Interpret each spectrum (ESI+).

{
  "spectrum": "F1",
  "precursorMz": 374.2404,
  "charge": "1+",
  "peaks": [[70.065, 1000, "C4H8N+"], [71.068, 228], [84.044, 380, "C4H6NO+"], [84.081, 743, "C5H10N+"], [86.096, 517, "C5H12N+"], [110.071, 332, "C5H8N3+"], [129.102, 661, "C6H13N2O+"], [130.050, 193, "C5H8NO3+"], [147.113, 190, "C6H15N2O2+"], [148.061, 205, "C5H10NO4+"]]
}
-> C16H32N5O5+; most likely C16H31N5O5 as [M+H]+. No structure assigned. Class: Polypeptides. Confidence 0.94. It comes off at 65 s.

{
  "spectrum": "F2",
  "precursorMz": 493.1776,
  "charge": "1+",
  "peaks": [[74.060, 243, "C3H8NO+"], [84.044, 167, "C4H6NO+"], [140.071, 341, "C7H10NO2+"], [148.060, 225, "C5H10NO4+"], [185.056, 152, "C7H9N2O4+"], [203.103, 1000, "C8H15N2O4+"], [231.098, 507, "C9H15N2O5+"], [245.077, 191, "C9H13N2O6+"], [263.087, 709, "C9H15N2O7+"], [346.124, 157, "C13H20N3O8+"]]
}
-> C18H29N4O12+; most likely C18H28N4O12 as [M+H]+. No structure assigned. Class: Polypeptides. Confidence 0.99. It comes off at 66 s.
Possible structures for C18H28N4O12 [M+H]+ (probability): 0.18 CC(O)C(N)C(=O)NC(CCC(=O)O)C(=O)NC(CC(=O)O)C(=O)NC(CCC(=O)O)C(=O)O (in silico); 0.82 none of these

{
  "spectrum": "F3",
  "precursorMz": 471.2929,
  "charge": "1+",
  "peaks": [[70.065, 190, "C4H8N+"], [84.080, 43, "C5H10N+"], [129.102, 177, "C6H13N2O+"], [130.050, 61, "C5H8NO3+"], [147.076, 213, "C5H11N2O3+"], [227.103, 61, "C10H15N2O4+"], [239.151, 33], [244.129, 1000, "C10H18N3O4+"], [471.294, 42, "C21H39N6O6+ (precursor)"]]
}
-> The ion is C21H39N6O6+. Class: Carboxylic acids and derivatives. Confidence 1.00. It comes off at 67 s.

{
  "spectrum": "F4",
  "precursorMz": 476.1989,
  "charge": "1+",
  "peaks": [[72.081, 156, "C4H10N+"], [84.044, 123, "C4H6NO+"], [102.055, 81, "C4H8NO2+"], [133.061, 113, "C4H9N2O3+"], [187.108, 1000, "C8H15N2O3+"], [215.103, 188, "C9H15N2O4+"], [226.082, 87, "C9H12N3O4+"], [227.066, 297, "C9H11N2O5+"], [244.093, 335, "C9H14N3O5+"], [262.103, 75, "C9H16N3O6+"]]
}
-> C18H30N5O10+; most likely C18H29N5O10 as [M+H]+. No structure assigned. Class: Polypeptides. Confidence 0.98. It comes off at 67 s.
Possible structures for C18H29N5O10 [M+H]+ (probability): 0.20 CC(C)C(NC(=O)C(N)CC(=O)O)C(=O)NC(CCC(=O)O)C(=O)NC(CC(N)=O)C(=O)O (in silico); 0.80 none of these

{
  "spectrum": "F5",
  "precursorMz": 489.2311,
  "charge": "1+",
  "peaks": [[84.044, 479, "C4H6NO+"], [86.096, 1000, "C5H12N+"], [183.113, 232, "C9H15N2O2+"], [203.103, 263, "C8H15N2O4+"], [226.082, 257, "C9H12N3O4+"], [227.067, 349], [228.135, 398, "C10H18N3O3+"], [241.082, 279], [244.093, 715, "C9H14N3O5+"], [259.093, 315]]
}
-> C19H33N6O9+; most likely C19H32N6O9 as [M+H]+. No structure assigned. Class: Polypeptides. Confidence 0.96. It comes off at 67 s.
Possible structures for C19H32N6O9 [M+H]+ (probability): 0.10 CC(C)CC(N)C(=O)NC(CC(N)=O)C(=O)NC(CCC(=O)O)C(=O)NC(CC(N)=O)C(=O)O (in silico); 0.04 CCC(C)C(N)C(=O)NC(CC(N)=O)C(=O)NC(CCC(=O)O)C(=O)NC(CC(N)=O)C(=O)O (in silico); 0.86 none of these

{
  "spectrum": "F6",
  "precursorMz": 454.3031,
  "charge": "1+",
  "peaks": [[70.065, 1000, "C4H8N+"], [86.096, 209, "C5H12N+"], [98.060, 153, "C5H8NO+"], [129.102, 105, "C6H13N2O+"], [183.149, 423, "C10H19N2O+"], [211.144, 298, "C11H19N2O2+"], [226.155, 104, "C11H20N3O2+"], [244.166, 482, "C11H22N3O3+"], [341.219, 569, "C16H29N4O4+"], [454.303, 159, "C22H40N5O5+ (precursor)"]]
}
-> C22H40N5O5+; most likely C22H39N5O5 as [M+H]+. No structure assigned. Class: Polypeptides. Confidence 0.99. It comes off at 67 s.
Possible structures for C22H39N5O5 [M+H]+ (probability): 0.20 CCC(C)C(N)C(=O)N1CCCC1C(=O)N1CCCC1C(=O)NC(CCCCN)C(=O)O (in silico); 0.80 none of these

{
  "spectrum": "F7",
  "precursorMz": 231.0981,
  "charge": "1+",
  "peaks": [[56.049, 302, "C3H6N+"], [74.060, 564, "C3H8NO+"], [84.044, 1000, "C4H6NO+"], [102.055, 264, "C4H8NO2+"], [112.076, 31], [120.065, 364, "C4H10NO3+"], [130.050, 69, "C5H8NO3+"], [140.071, 105, "C7H10NO2+"]]
}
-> The ion is C9H15N2O5+. Class: Carboxylic acids and derivatives. Confidence 1.00. It comes off at 68 s.

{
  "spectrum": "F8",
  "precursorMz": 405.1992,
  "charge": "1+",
  "peaks": [[70.065, 970, "C4H8N+"], [72.080, 97, "C4H10N+"], [97.028, 36], [98.060, 42, "C5H8NO+"], [116.070, 138, "C5H10NO2+"], [143.081, 100, "C6H11N2O2+"], [143.118, 45, "C7H15N2O+"], [161.092, 59, "C6H13N2O3+"], [199.108, 65, "C9H15N2O3+"], [217.118, 1000, "C9H17N2O4+"]]
}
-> C16H29N4O8+; most likely C16H28N4O8 as [M+H]+. No structure assigned. Class: Polypeptides. Confidence 0.99. It comes off at 69 s.
Possible structures for C16H28N4O8 [M+H]+ (probability): 0.18 CC(O)C(NC(=O)C1CCCN1C(=O)C(NC(=O)C(N)CO)C(C)O)C(=O)O (in silico); 0.82 none of these

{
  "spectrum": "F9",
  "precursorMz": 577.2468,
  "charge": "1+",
  "peaks": [[133.061, 274, "C4H9N2O3+"], [189.087, 329, "C7H13N2O4+"], [201.123, 271, "C9H17N2O3+"], [217.082, 1000, "C8H13N2O5+"], [227.066, 439, "C9H11N2O5+"], [229.118, 465, "C10H17N2O4+"], [244.093, 915, "C9H14N3O5+"], [262.103, 303, "C9H16N3O6+"], [316.151, 475, "C13H22N3O6+"], [445.193, 323, "C18H29N4O9+"]]
}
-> C22H37N6O12+; most likely C22H36N6O12 as [M+H]+. No structure assigned. Class: Carboxylic acids and derivatives. Confidence 0.92. It comes off at 69 s.

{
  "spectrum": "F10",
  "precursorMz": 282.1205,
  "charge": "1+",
  "peaks": [[56.049, 41, "C3H6N+"], [70.065, 90, "C4H8N+"], [82.065, 88, "C5H8N+"], [84.044, 46, "C4H6NO+"], [84.081, 232, "C5H10N+"], [86.096, 41, "C5H12N+"], [93.070, 39], [121.065, 446, "C8H9O+"], [134.096, 58, "C9H12N+"], [150.077, 1000, "C6H8N5+"]]
}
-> The ion is C11H16N5O4+. Confidence 1.00. It comes off at 70 s.

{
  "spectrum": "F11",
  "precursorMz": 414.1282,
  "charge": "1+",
  "peaks": [[70.029, 136, "C3H4NO+"], [72.081, 225, "C4H10N+"], [102.055, 119, "C4H8NO2+"], [130.050, 137, "C5H8NO3+"], [141.102, 1000, "C7H13N2O+"], [148.061, 499, "C5H10NO4+"], [159.113, 747, "C7H15N2O2+"], [169.097, 151, "C8H13N2O2+"], [187.108, 191, "C8H15N2O3+"], [316.151, 162, "C13H22N3O6+"]]
}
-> C13H25N3O10P+; most likely C13H24N3O10P as [M+H]+. No structure assigned. Confidence 0.99. It comes off at 71 s.
Possible structures for C13H24N3O10P [M+H]+ (probability): 0.21 CC(C)C(NC(=O)C(N)COP(=O)(O)O)C(=O)NC(CCC(=O)O)C(=O)O (in silico); 0.79 none of these

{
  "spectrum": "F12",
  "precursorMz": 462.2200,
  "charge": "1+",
  "peaks": [[84.044, 446, "C4H6NO+"], [84.081, 412, "C5H10N+"], [86.096, 365, "C5H12N+"], [129.102, 614, "C6H13N2O+"], [130.050, 386, "C5H8NO3+"], [147.076, 266, "C5H11N2O3+"], [159.113, 1000, "C7H15N2O2+"], [187.108, 287, "C8H15N2O3+"], [241.083, 341, "C10H13N2O5+"], [258.109, 503, "C10H16N3O5+"]]
}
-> C18H32N5O9+; most likely C18H31N5O9 as [M+H]+. No structure assigned. Confidence 0.94. It comes off at 72 s.
Possible structures for C18H31N5O9 [M+H]+ (probability): 0.13 CC(C)C(NC(=O)C(N)CO)C(=O)NC(CCC(=O)O)C(=O)NC(CCC(N)=O)C(=O)O (in silico); 0.87 none of these

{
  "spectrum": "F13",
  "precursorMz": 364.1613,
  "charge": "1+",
  "peaks": [[70.065, 895, "C4H8N+"], [84.044, 99, "C4H6NO+"], [110.071, 569, "C5H8N3+"], [156.077, 1000, "C6H10N3O2+"], [181.097, 258, "C9H13N2O2+"], [191.082, 71, "C10H11N2O2+"], [209.092, 82, "C10H13N2O3+"], [364.161, 78, "C16H22N5O5+ (precursor)"]]
}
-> C16H22N5O5+; most likely C16H21N5O5 as [M+H]+. No structure assigned. Class: Polypeptides. Confidence 0.92. It comes off at 73 s.
Possible structures (probability): 0.17 O=C1CCC(C(=O)N2CCCC2C(=O)NC(Cc2cnc[nH]2)C(=O)O)N1 as [M+H]+ (in silico); 0.08 NC(CCC(=O)O)C(=O)N1CCCC1C(=O)NC(Cc1cnc[nH]1)C(=O)O as [M+H-H2O]+; 0.03 O=C1CCC(C(=O)NC(CC2C=NC=N2)C(=O)N2CCCC2C(=O)O)N1 as [M+H]+; 0.72 none of these

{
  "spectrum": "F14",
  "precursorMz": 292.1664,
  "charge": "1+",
  "peaks": [[84.081, 1000, "C5H10N+"], [85.040, 765, "C3H5N2O+"], [107.049, 570, "C7H7O+"], [112.076, 287, "C6H10NO+"], [129.102, 248, "C6H13N2O+"], [136.076, 731, "C8H10NO+"], [146.060, 290, "C9H8NO+"], [169.097, 154, "C8H13N2O2+"], [247.144, 134, "C14H19N2O2+"], [275.139, 477, "C15H19N2O3+"]]
}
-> The ion is C15H22N3O3+. Class: Carboxylic acids and derivatives. Confidence 0.99. It comes off at 74 s.

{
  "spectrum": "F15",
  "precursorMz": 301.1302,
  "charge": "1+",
  "peaks": [[70.065, 265, "C4H8N+"], [72.081, 60, "C4H10N+"], [82.052, 84], [84.081, 105, "C5H10N+"], [110.071, 1000, "C5H8N3+"], [136.076, 216, "C8H10NO+"], [166.061, 67, "C7H8N3O2+"], [171.149, 87], [228.114, 125, "C13H14N3O+"], [301.131, 106, "C15H17N4O3+ (precursor)"]]
}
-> Tentative composition C15H17N4O3+. Confidence 0.56. It comes off at 74 s.

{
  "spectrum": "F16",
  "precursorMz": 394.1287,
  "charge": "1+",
  "peaks": [[84.044, 267, "C4H6NO+"], [104.053, 1000, "C4H10NS+"], [122.060, 223, "C7H8NO+"], [134.045, 332, "C4H8NO4+"], [140.070, 181, "C7H10NO2+"], [170.063, 147, "C8H12NOS+"], [188.074, 726, "C8H14NO2S+"], [233.095, 706, "C9H17N2O3S+"], [245.077, 621, "C9H13N2O6+"], [261.090, 362, "C10H17N2O4S+"]]
}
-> C14H24N3O8S+; most likely C14H23N3O8S as [M+H]+. No structure assigned. Confidence 0.96. It comes off at 74 s.
Possible structures for C14H23N3O8S [M+H]+ (probability): 0.47 Met-Glu-Asp, CSCCC(N)C(=O)NC(CCC(=O)O)C(=O)NC(CC(=O)O)C(=O)O; 0.53 none of these

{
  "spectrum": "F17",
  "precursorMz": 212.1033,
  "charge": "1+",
  "peaks": [[70.065, 147, "C4H8N+"], [99.091, 43, "C5H11N2+"], [125.071, 1000, "C6H9N2O+"], [153.066, 31], [195.076, 236, "C9H11N2O3+"]]
}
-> C9H14N3O3+; most likely C9H13N3O3 as [M+H]+. No structure assigned. Confidence 0.96. It comes off at 74 s.
Possible structures for C9H13N3O3 [M+H]+ (probability): 0.12 NC(=O)CC1NC(=O)C2CCCN2C1=O (in silico); 0.88 none of these

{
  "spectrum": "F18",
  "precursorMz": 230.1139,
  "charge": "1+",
  "peaks": [[70.065, 1000, "C4H8N+"], [71.049, 112, "C4H7O+"], [90.055, 155, "C3H8NO2+"], [97.076, 63, "C5H9N2+"], [113.071, 97, "C5H9N2O+"], [115.087, 161, "C5H11N2O+"], [139.087, 77, "C7H11N2O+"], [159.077, 115, "C6H11N2O3+"], [184.108, 181, "C8H14N3O2+"], [230.114, 289, "C9H16N3O4+ (precursor)"]]
}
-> The ion is C9H16N3O4+. Class: Carboxylic acids and derivatives. May be an in-source fragment. Confidence 0.99. It comes off at 75 s.

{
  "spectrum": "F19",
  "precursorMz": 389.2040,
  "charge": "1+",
  "peaks": [[84.044, 771, "C4H6NO+"], [84.081, 294, "C5H10N+"], [86.096, 924, "C5H12N+"], [102.055, 241, "C4H8NO2+"], [129.102, 200, "C6H13N2O+"], [130.050, 1000, "C5H8NO3+"], [147.076, 948, "C5H11N2O3+"], [148.060, 148, "C5H10NO4+"], [215.139, 341, "C10H19N2O3+"], [258.109, 148, "C10H16N3O5+"]]
}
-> C16H29N4O7+; most likely C16H28N4O7 as [M+H]+. No structure assigned. Confidence 0.97. It comes off at 75 s.
Possible structures for C16H28N4O7 [M+H]+ (probability): 0.08 Leu-Glu-Gln, CC(C)CC(N)C(=O)NC(CCC(=O)O)C(=O)NC(CCC(N)=O)C(=O)O; 0.06 Ile-Glu-Gln, CCC(C)C(N)C(=O)NC(CCC(=O)O)C(=O)NC(CCC(N)=O)C(=O)O; 0.86 none of these

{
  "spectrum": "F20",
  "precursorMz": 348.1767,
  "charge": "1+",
  "peaks": [[69.070, 84, "C5H9+"], [70.029, 70, "C3H4NO+"], [72.081, 96, "C4H10N+"], [74.060, 80, "C3H8NO+"], [86.096, 1000, "C5H12N+"], [120.065, 132, "C4H10NO3+"], [144.066, 227, "C6H10NO3+"], [200.056, 69, "C8H10NO5+"], [217.082, 302, "C8H13N2O5+"], [235.093, 199, "C8H15N2O6+"]]
}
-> C14H26N3O7+; most likely C14H25N3O7 as [M+H]+. No structure assigned. Class: Carboxylic acids and derivatives. Confidence 0.99. It comes off at 75 s.

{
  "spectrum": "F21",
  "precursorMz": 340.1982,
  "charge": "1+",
  "peaks": [[86.096, 135, "C5H12N+"], [110.071, 1000, "C5H8N3+"], [156.077, 52, "C6H10N3O2+"], [166.061, 179, "C7H8N3O2+"], [178.134, 64, "C10H16N3+"], [209.103, 99, "C9H13N4O2+"], [223.156, 61, "C11H19N4O+"], [227.114, 310, "C9H15N4O3+"], [234.124, 118], [251.150, 133, "C12H19N4O2+"]]
}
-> Level 3: related to the [M+H]+ ion of Histidinyl-Isoleucine, CCC(C)C(NC(=O)C(N)Cc1cnc[nH]1)C(=O)O, with +C3H5NO (+71.0371 Da). Likely C15H25N5O4, observed as [M+H]+. Likely change: an alanine-size residue added. The link is tentative. It comes off at 76 s.

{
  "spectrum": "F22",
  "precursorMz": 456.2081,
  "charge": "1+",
  "peaks": [[70.065, 141, "C4H8N+"], [86.096, 835, "C5H12N+"], [88.039, 119, "C3H6NO2+"], [97.028, 64, "C5H5O2+"], [132.102, 172, "C6H14NO2+"], [210.112, 180, "C11H16NO3+"], [230.139, 257, "C11H20NO4+"], [258.133, 376, "C12H20NO5+"], [276.144, 1000, "C12H22NO6+"], [325.123, 100]]
}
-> C18H34NO12+; most likely C18H33NO12 as [M+H]+. No structure assigned. Confidence 0.93. It comes off at 76 s.
Possible structures for C18H33NO12 [M+H]+ (probability): 0.22 CC(C)CC(NCC1(O)OCC(O)C(OC2OC(CO)C(O)C(O)C2O)C1O)C(=O)O; 0.13 CC(C)CC(NCC1(O)OC(CO)C(OC2OC(CO)C(O)C(O)C2O)C1O)C(=O)O; 0.65 none of these

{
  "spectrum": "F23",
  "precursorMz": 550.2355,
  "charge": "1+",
  "peaks": [[72.080, 937, "C4H10N+"], [171.076, 164, "C7H11N2O3+"], [187.108, 102, "C8H15N2O3+"], [189.087, 181, "C7H13N2O4+"], [199.071, 108, "C8H11N2O4+"], [201.123, 155, "C9H17N2O3+"], [217.082, 1000, "C8H13N2O5+"], [229.118, 286, "C10H17N2O4+"], [316.151, 291, "C13H22N3O6+"], [445.194, 137]]
}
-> C21H36N5O12+; most likely C21H35N5O12 as [M+H]+. No structure assigned. Class: Carboxylic acids and derivatives. Confidence 0.98. It comes off at 77 s.
Possible structures for C21H35N5O12 [M+H]+ (probability): 0.11 CC(C)C(NC(=O)C(CC(=O)O)NC(=O)C(N)C(C)O)C(=O)NC(CCC(=O)O)C(=O)NC(CO)C(=O)O (in silico); 0.89 none of these

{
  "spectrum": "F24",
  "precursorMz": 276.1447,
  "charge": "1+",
  "peaks": [[84.081, 1000, "C5H10N+"], [86.096, 508, "C5H12N+"], [88.039, 337, "C3H6NO2+"], [97.028, 183, "C5H5O2+"], [120.044, 397, "C7H6NO+"], [120.081, 491, "C8H10N+"], [132.044, 156, "C8H6NO+"], [147.055, 193], [213.103, 190], [230.139, 244, "C11H20NO4+"]]
}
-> The ion is C12H22NO6+. Confidence 0.99. It comes off at 77 s.

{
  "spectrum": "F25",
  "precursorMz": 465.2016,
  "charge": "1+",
  "peaks": [[70.065, 458, "C4H8N+"], [72.081, 259, "C4H10N+"], [74.060, 376, "C3H8NO+"], [171.077, 388, "C7H11N2O3+"], [181.097, 739, "C9H13N2O2+"], [185.092, 296, "C8H13N2O3+"], [199.108, 765, "C9H15N2O3+"], [245.096, 467], [263.107, 1000, "C10H19N2O4S+"], [332.129, 223]]
}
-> C18H33N4O8S+; most likely C18H32N4O8S as [M+H]+. No structure assigned. Class: Polypeptides. Confidence 0.97. It comes off at 77 s.
Possible structures for C18H32N4O8S [M+H]+ (probability): 0.10 CC(O)C(N)C(=O)NC(C(=O)NC(CCS(C)=O)C(=O)N1CCCC1C(=O)O)C(C)O (in silico); 0.90 none of these

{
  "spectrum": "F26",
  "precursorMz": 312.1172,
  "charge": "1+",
  "peaks": [[109.074, 193, "C4H10N2Na+"], [137.069, 448, "C5H10N2NaO+"], [138.053, 228, "C5H9NNaO2+"], [152.080, 1000, "C5H11N3NaO+"], [153.064, 260, "C5H10N2NaO2+"], [155.031, 192, "C5H8NaO4+"], [181.059, 190, "C6H10N2NaO3+"], [198.085, 835, "C6H13N3NaO3+"], [295.091, 479, "C11H16N2NaO6+"], [312.117, 370, "C11H19N3NaO6+ (precursor)"]]
}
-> C11H19N3NaO6+; most likely C11H19N3O6 as [M+Na]+. No structure assigned. Class: Carboxylic acids and derivatives. Confidence 0.99. It comes off at 77 s.
Possible structures for C11H19N3O6 [M+Na]+ (probability): 0.18 NC(=O)NCCCC(NC(=O)CCCC(=O)O)C(=O)O (in silico); 0.82 none of these

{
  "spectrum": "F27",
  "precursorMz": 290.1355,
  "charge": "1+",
  "peaks": [[70.065, 1000, "C4H8N+"], [87.044, 526, "C4H7O2+"], [96.044, 514, "C5H6NO+"], [113.071, 429, "C5H9N2O+"], [114.055, 274, "C5H8NO2+"], [115.039, 195, "C5H7O3+"], [115.086, 211, "C5H11N2O+"], [159.076, 311, "C6H11N2O3+"], [209.092, 437, "C10H13N2O3+"], [211.108, 234, "C10H15N2O3+"]]
}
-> C11H20N3O6+; most likely C11H19N3O6 as [M+H]+. No structure assigned. Class: Carboxylic acids and derivatives. Confidence 0.94. It comes off at 79 s.
Possible structures for C11H19N3O6 [M+H]+ (probability): 0.23 NC(=O)NCCCC(NC(=O)CCCC(=O)O)C(=O)O (in silico); 0.77 none of these

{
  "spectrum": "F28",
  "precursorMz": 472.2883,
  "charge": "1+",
  "peaks": [[70.065, 1000, "C4H8N+"], [112.087, 150, "C5H10N3+"], [157.108, 218, "C6H13N4O+"], [203.103, 484, "C8H15N2O4+"], [211.156, 705, "C10H19N4O+"], [217.119, 406], [228.182, 312, "C10H22N5O+"], [245.113, 217, "C10H17N2O5+"], [256.177, 167, "C11H22N5O2+"], [472.288, 433, "C20H38N7O6+ (precursor)"]]
}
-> C20H38N7O6+; most likely C20H37N7O6 as [M+H]+. No structure assigned. Class: Carboxylic acids and derivatives. Confidence 0.96. It comes off at 80 s.
Possible structures for C20H37N7O6 [M+H]+ (probability): 0.15 CC(C)C(NC(=O)C(N)CCCNC(=N)N)C(=O)N1CCCC1C(=O)NC(C(=O)O)C(C)O (in silico); 0.85 none of these

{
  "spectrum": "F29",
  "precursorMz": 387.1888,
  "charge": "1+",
  "peaks": [[70.065, 239, "C4H8N+"], [72.081, 510, "C4H10N+"], [98.096, 1000, "C6H12N+"], [113.071, 207, "C5H9N2O+"], [123.055, 116, "C6H7N2O+"], [136.039, 89, "C7H6NO2+"], [141.102, 97, "C7H13N2O+"], [143.118, 88, "C7H15N2O+"], [212.140, 212, "C10H18N3O2+"], [240.135, 220, "C11H18N3O3+"]]
}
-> The ion is C16H27N4O7+. Confidence 0.98. It comes off at 80 s.

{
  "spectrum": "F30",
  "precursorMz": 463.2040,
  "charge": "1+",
  "peaks": [[72.081, 1000, "C4H10N+"], [74.060, 84, "C3H8NO+"], [129.066, 94, "C5H9N2O2+"], [148.061, 229, "C5H10NO4+"], [171.077, 179, "C7H11N2O3+"], [187.108, 113, "C8H15N2O3+"], [189.087, 221, "C7H13N2O4+"], [217.082, 490, "C8H13N2O5+"], [247.129, 392, "C10H19N2O5+"], [316.151, 86, "C13H22N3O6+"]]
}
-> C18H31N4O10+; most likely C18H30N4O10 as [M+H]+. No structure assigned. Class: Polypeptides. Confidence 1.00. It comes off at 81 s.
Possible structures for C18H30N4O10 [M+H]+ (probability): 0.21 CC(C)C(NC(=O)C(CC(=O)O)NC(=O)C(N)C(C)O)C(=O)NC(CCC(=O)O)C(=O)O (in silico); 0.79 none of these

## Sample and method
Organism: Escherichia coli
MS platform: Orbitrap ID-X
Run details: medium: LB; extract: methanol pellet extraction; method: Orbitrap ID-X LC-MS/MS
Title: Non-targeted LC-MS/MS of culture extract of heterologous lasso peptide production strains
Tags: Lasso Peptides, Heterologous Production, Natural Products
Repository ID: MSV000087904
